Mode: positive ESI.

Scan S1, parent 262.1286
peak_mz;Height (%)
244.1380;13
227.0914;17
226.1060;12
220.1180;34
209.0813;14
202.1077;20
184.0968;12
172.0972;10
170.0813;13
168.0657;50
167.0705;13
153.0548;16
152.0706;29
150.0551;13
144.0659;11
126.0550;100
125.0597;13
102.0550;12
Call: Composition C11H20NO6+; not identified further. (p = 1.00). Elutes at 1.8 min.

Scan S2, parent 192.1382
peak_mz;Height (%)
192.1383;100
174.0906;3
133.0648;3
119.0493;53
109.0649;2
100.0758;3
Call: Composition C12H18NO+; not identified further. Likely class: Benzene and substituted derivatives. (p = 1.00). Elutes at 1.7 min.

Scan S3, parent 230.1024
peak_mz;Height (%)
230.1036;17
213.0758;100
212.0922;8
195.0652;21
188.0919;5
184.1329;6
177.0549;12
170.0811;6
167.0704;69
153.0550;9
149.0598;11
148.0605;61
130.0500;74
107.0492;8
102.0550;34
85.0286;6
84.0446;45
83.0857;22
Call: Composition C10H16NO5+; not identified further. Likely class: Carboxylic acids and derivatives. (p = 1.00). Elutes at 1.8 min.

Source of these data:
Source given for the study: environmental samples
Instrument: Q Exactive
Study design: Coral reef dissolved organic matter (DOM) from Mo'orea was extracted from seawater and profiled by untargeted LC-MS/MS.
Setting: coral reef, Mo'orea
Method: Q Exactive LC-MS/MS, PPL extract
Material: seawater DOM (PPL extract)
Data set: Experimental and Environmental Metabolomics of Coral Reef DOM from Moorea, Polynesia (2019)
